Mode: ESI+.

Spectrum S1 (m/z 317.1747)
107.086/29 C8H11+ | 157.101/28 C12H13+ | 171.117/28 C13H15+ | 183.117/30 C14H15+ | 197.133/31 C15H17+ | 211.112/31 C15H15O+ | 229.122/34 C15H17O2+ (C4H8O2 lost) | 243.139/29 C16H19O2+ (C3H6O2 lost) | 257.118/50 C16H17O3+ (C3H8O lost) | 257.154/48 C17H21O2+ (C2H4O2 lost) | 271.133/32 C17H19O3+ (C2H6O lost) | 271.169/38 C18H23O2+ (CH2O2 lost) | 299.164/41 C19H23O3+ (H2O lost) | 317.176/100 precursor
What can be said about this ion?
The ion is C19H25O4+. Estimated probability 1.00. Retention 501 s.

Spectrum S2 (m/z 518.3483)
81.071/3 C6H9+ | 83.050/3 C5H7O+ | 95.086/3 C7H11+ | 105.070/3 C8H9+ | 107.086/3 C8H11+ | 109.065/3 C7H9O+ | 119.086/3 C9H11+ | 121.102/3 | 123.081/4 | 135.081/3 C9H11O+ | 482.327/6 C30H44NO4+ (2 H2O lost) | 500.338/37 C30H46NO5+ (H2O lost) | 501.342/6 | 518.348/100 precursor
What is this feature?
The ion is C30H48NO6+. Estimated probability 0.98. Retention 504 s.

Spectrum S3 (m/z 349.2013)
91.055/100 C7H7+ | 107.086/50 C8H11+ | 119.086/66 C9H11+ | 145.101/48 C11H13+ | 215.107/53 C14H15O2+ | 215.179/49 | 229.123/54 C15H17O2+ | 243.138/61 C16H19O2+ | 271.133/68 C17H19O3+ (C3H10O2 lost) | 289.144/64 C17H21O4+ (C3H8O lost) | 303.160/47 C18H23O4+ (C2H6O lost) | 317.139/50 | 331.154/55 | 349.201/59 precursor
Identity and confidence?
Likely formula C20H28O5 ([M+H]+, ion C20H29O5+). Estimated probability 0.91. Retention 514 s.

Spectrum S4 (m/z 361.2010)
107.086/51 C8H11+ | 109.065/50 C7H9O+ | 121.102/56 | 133.101/53 | 145.101/49 C11H13+ | 241.122/69 | 255.138/93 C17H19O2+ | 269.154/57 C18H21O2+ (C3H8O3 lost) | 283.133/72 C18H19O3+ (C3H10O2 lost) | 301.144/98 C18H21O4+ (C3H8O lost) | 315.159/74 | 343.157/59 | 343.185/54 | 361.202/100 precursor
Annotation?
The ion is C21H29O5+. Estimated probability 1.00. Retention 515 s.

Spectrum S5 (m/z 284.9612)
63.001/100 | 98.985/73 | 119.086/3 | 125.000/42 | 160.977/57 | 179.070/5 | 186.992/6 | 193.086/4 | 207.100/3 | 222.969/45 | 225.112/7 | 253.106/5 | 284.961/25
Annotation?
Likely formula C6H12Cl3O4P ([M+H]+, ion C6H13Cl3O4P+). Likely class: Organic phosphoric acids and derivatives. Estimated probability 0.98. Retention 517 s.
Possible structures for C6H12Cl3O4P [M+H]+ (probability): 36% Tris(2-chloroethyl) phosphate, O=P(OCCCl)(OCCCl)OCCCl; 64% other

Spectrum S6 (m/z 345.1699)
95.050/23 C6H7O+ | 99.045/70 C5H7O2+ | 107.086/27 C8H11+ | 119.086/28 C9H11+ | 171.117/23 C13H15+ | 173.096/21 C12H13O+ | 211.112/22 C15H15O+ | 225.127/33 C16H17O+ | 239.143/28 | 267.139/26 C18H19O2+ (C2H6O3 lost) | 285.149/44 C18H21O3+ (C2H4O2 lost) | 299.164/39 C19H23O3+ (CH2O2 lost) | 327.159/36 | 345.170/100 precursor
Which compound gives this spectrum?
The ion is C20H25O5+. Estimated probability 1.00. Retention 521 s.

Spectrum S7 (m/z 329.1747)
83.050/23 C5H7O+ | 95.086/28 C7H11+ | 105.070/23 C8H9+ | 107.086/26 C8H11+ | 119.086/25 C9H11+ | 123.081/27 | 158.117/23 | 227.107/23 C15H15O2+ | 255.139/22 C17H19O2+ (C3H6O2 lost) | 269.120/27 | 269.154/41 C18H21O2+ (C2H4O2 lost) | 283.169/34 C19H23O2+ (CH2O2 lost) | 311.164/32 | 329.175/100 precursor
What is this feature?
The ion is C20H25O4+. Estimated probability 0.99. Retention 528 s.

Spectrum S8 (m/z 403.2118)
83.050/68 C5H7O+ | 93.071/65 C7H9+ | 95.050/59 C6H7O+ | 95.086/100 C7H11+ | 107.086/61 C8H11+ | 109.066/68 C7H9O+ | 112.113/57 | 119.086/64 C9H11+ | 123.080/66 | 133.101/70 | 157.101/59 C12H13+ | 283.133/62 C18H19O3+ | 343.154/66 C20H23O5+ (C3H8O lost) | 385.203/65 C23H29O5+ (H2O lost)
What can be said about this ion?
The ion is C23H31O6+. Estimated probability 1.00. Retention 538 s.

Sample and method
Source given for the study: environmental samples
Material: marine dissolved organic matter, PPL extract
Method: laboratory 12
Extract: PPL solid-phase extraction
Project: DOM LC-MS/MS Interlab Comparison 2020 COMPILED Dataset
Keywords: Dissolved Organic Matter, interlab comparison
